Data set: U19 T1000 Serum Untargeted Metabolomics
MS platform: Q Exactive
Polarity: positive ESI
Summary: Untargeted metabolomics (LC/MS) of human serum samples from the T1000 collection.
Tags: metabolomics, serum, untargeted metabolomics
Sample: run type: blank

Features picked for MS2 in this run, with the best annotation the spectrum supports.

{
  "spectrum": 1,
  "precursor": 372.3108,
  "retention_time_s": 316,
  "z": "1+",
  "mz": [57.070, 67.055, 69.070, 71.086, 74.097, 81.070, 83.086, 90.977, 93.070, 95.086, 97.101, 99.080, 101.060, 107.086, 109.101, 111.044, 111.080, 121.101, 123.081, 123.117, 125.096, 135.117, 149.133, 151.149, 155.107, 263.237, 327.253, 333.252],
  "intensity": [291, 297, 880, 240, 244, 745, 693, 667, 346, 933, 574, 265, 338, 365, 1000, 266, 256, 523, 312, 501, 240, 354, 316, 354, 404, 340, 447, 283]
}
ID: Composition C21H42NO4+; not identified further. Confidence 1.00.
Assigned peaks: 57.070: C4H9+; 67.055: C5H7+; 69.070: C5H9+; 71.086: C5H11+; 81.070: C6H9+; 83.086: C6H11+; 93.070: C7H9+; 95.086: C7H11+; 97.101: C7H13+; 99.080: C6H11O+; 101.060: C5H9O2+; 107.086: C8H11+; 109.101: C8H13+; 111.044: C6H7O2+; 111.080: C7H11O+; 123.081: C8H11O+; 125.096: C8H13O+; 135.117: C10H15+; 149.133: C11H17+; 151.149: C11H19+; 155.107: C9H15O2+; 263.237: C18H31O+; 327.253: C19H35O4+ (C2H7N lost)

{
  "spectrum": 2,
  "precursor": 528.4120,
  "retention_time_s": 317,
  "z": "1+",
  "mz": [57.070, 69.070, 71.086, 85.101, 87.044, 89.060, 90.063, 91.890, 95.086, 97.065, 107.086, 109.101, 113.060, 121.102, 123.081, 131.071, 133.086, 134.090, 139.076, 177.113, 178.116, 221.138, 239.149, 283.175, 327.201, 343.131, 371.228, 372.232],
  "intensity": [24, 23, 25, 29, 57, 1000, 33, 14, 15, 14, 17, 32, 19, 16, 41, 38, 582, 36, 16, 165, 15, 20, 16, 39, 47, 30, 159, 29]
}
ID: C26H58NO9+; most likely C26H54O9 as [M+NH4]+. No structure assigned. Confidence 0.94.
Candidates for C26H54O9 [M+NH4]+, with the chance of each: CCCCCCCCCCC(O)COCCOCCOCCOCCOCCOCCOCCO, p=0.15; OCCCCCCCCCCCCOCCOCCOCCOCCOCCOCCOCCO (in silico), p=0.05; CCCCCCCCCCCC(O)OCCOCCOCCOCCOCCOCCOCCO (in silico), p=0.03; other, p=0.77
Assigned peaks: 87.044: C4H7O2+; 89.060: C4H9O2+; 123.081: C8H11O+; 133.086: C6H13O3+; 177.113: C8H17O4+; 327.201: C14H31O8+; 371.228: C16H35O9+

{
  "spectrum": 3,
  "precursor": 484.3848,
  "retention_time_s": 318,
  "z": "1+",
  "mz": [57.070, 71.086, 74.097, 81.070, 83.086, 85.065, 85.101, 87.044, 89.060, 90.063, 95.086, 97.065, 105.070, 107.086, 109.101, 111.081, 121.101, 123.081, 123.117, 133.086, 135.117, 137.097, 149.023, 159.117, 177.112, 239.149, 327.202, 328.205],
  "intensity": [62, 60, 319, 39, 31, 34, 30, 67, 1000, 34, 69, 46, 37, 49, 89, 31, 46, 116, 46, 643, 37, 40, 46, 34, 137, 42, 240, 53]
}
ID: Composition C24H54NO8+; not identified further. Likely class: Organooxygen compounds. Confidence 1.00.
Assigned peaks: 57.070: C4H9+; 71.086: C5H11+; 87.044: C4H7O2+; 89.060: C4H9O2+; 95.086: C7H11+; 97.065: C6H9O+; 107.086: C8H11+; 109.101: C8H13+; 123.081: C8H11O+; 133.086: C6H13O3+; 137.097: C9H13O+; 177.112: C8H17O4+; 239.149: C10H23O6+; 327.202: C14H31O8+

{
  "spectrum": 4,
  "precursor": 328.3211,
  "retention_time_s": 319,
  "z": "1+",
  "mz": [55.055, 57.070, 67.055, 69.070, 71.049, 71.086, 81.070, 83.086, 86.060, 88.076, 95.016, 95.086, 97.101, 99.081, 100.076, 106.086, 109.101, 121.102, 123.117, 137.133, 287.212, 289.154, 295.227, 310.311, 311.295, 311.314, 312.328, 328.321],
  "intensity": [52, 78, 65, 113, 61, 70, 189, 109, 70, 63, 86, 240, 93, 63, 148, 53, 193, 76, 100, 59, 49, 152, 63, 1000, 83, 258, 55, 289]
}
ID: Composition C20H42NO2+; not identified further. Confidence 0.98.
Assigned peaks: 55.055: C4H7+; 57.070: C4H9+; 67.055: C5H7+; 69.070: C5H9+; 71.049: C4H7O+; 71.086: C5H11+; 81.070: C6H9+; 83.086: C6H11+; 95.086: C7H11+; 97.101: C7H13+; 99.081: C6H11O+; 109.101: C8H13+; 137.133: C10H17+; 310.311: C20H40NO+ (H2O lost); 311.295: C20H39O2+ (NH3 lost); 328.321: precursor

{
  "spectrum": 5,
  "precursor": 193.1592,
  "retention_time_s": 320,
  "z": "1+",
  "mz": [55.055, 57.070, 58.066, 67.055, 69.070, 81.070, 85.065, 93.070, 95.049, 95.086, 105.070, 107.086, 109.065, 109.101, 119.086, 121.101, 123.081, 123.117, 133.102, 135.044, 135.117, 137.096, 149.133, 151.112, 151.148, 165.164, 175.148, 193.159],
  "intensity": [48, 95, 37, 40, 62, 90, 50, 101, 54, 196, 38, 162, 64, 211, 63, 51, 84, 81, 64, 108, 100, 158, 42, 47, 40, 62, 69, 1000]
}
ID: Composition C13H21O+; not identified further. May be an in-source fragment. Confidence 1.00.
Assigned peaks: 55.055: C4H7+; 57.070: C4H9+; 67.055: C5H7+; 69.070: C5H9+; 81.070: C6H9+; 85.065: C5H9O+; 93.070: C7H9+; 95.049: C6H7O+ (C7H14 lost); 95.086: C7H11+ (C6H10O lost); 105.070: C8H9+ (C5H12O lost); 107.086: C8H11+ (C5H10O lost); 109.065: C7H9O+ (C6H12 lost); 109.101: C8H13+ (C5H8O lost); 119.086: C9H11+ (C4H10O lost); 123.081: C8H11O+ (C5H10 lost); 133.102: C10H13+ (C3H8O lost); 135.117: C10H15+ (C3H6O lost); 137.096: C9H13O+ (C4H8 lost); 149.133: C11H17+ (C2H4O lost); 151.112: C10H15O+ (C3H6 lost); 151.148: C11H19+ (C2H2O lost); 165.164: C12H21+ (CO lost); 175.148: C13H19+ (H2O lost); 193.159: precursor

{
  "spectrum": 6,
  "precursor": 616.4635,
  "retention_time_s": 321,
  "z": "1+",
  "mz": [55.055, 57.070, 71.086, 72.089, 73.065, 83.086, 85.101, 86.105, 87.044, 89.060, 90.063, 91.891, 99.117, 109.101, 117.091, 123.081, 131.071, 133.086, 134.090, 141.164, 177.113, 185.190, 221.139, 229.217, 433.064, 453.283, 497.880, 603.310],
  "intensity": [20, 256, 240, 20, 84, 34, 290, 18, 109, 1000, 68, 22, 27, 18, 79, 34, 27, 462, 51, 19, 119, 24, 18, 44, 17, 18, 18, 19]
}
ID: Level 3: related to the [M+NH4]+ ion of Polidocanol, CCCCCCCCCCCCOCCOCCOCCOCCOCCOCCOCCOCCOCCO, with +O (+15.9949 Da). 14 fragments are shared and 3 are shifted. So [M+NH4]+ of C30H62O11. Reads as an extra oxygen (hydroxylated or oxidized form). The scaffold is a hypothesis.
Assigned peaks: 55.055: C4H7+; 57.070: C4H9+; 71.086: C5H11+; 73.065: C4H9O+; 83.086: C6H11+; 85.101: C6H13+; 87.044: C4H7O2+; 89.060: C4H9O2+; 99.117: C7H15+; 117.091: C6H13O2+; 131.071: C6H11O3+; 133.086: C6H13O3+; 177.113: C8H17O4+; 185.190: C12H25O+; 221.139: C10H21O5+; 229.217: C14H29O2+

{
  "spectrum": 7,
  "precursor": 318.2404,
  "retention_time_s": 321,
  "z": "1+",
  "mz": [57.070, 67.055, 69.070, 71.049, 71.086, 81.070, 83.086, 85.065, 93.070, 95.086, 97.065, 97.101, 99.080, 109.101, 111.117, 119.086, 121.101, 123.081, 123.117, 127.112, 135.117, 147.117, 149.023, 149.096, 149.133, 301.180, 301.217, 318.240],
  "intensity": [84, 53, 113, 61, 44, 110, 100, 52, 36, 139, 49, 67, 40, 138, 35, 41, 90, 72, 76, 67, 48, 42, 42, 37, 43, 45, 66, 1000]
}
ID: Composition C18H33NNaO2+; not identified further. This ion alone may not settle the call. Confidence 0.94.
Assigned peaks: 57.070: C4H9+; 67.055: C5H7+; 69.070: C5H9+; 71.049: C4H7O+; 71.086: C5H11+; 81.070: C6H9+; 83.086: C6H11+; 85.065: C5H9O+; 93.070: C7H9+; 95.086: C7H11+; 97.065: C6H9O+; 97.101: C7H13+; 99.080: C6H11O+; 109.101: C8H13+; 111.117: C8H15+; 119.086: C9H11+; 123.081: C8H11O+; 127.112: C8H15O+; 135.117: C10H15+; 147.117: C11H15+; 149.096: C10H13O+; 149.133: C11H17+; 318.240: precursor

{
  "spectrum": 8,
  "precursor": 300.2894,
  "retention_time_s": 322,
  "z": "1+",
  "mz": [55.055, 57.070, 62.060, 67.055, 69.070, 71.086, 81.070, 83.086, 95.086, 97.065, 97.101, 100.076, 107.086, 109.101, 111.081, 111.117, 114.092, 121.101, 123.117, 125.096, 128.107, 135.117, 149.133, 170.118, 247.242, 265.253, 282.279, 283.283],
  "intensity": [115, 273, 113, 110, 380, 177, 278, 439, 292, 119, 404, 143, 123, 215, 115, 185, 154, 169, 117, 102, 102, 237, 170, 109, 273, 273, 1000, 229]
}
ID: Composition C18H38NO2+; not identified further. Likely class: Fatty Acyls. Confidence 1.00.
Assigned peaks: 55.055: C4H7+; 57.070: C4H9+; 62.060: C2H8NO+; 67.055: C5H7+; 69.070: C5H9+; 71.086: C5H11+; 81.070: C6H9+; 83.086: C6H11+; 95.086: C7H11+; 97.065: C6H9O+; 97.101: C7H13+; 100.076: C5H10NO+; 107.086: C8H11+; 109.101: C8H13+; 111.081: C7H11O+; 111.117: C8H15+; 114.092: C6H12NO+; 125.096: C8H13O+; 128.107: C7H14NO+; 135.117: C10H15+; 149.133: C11H17+; 247.242: C18H31+ (2 H2O + NH3 lost); 265.253: C18H33O+ (H2O + NH3 lost); 282.279: C18H36NO+ (H2O lost)
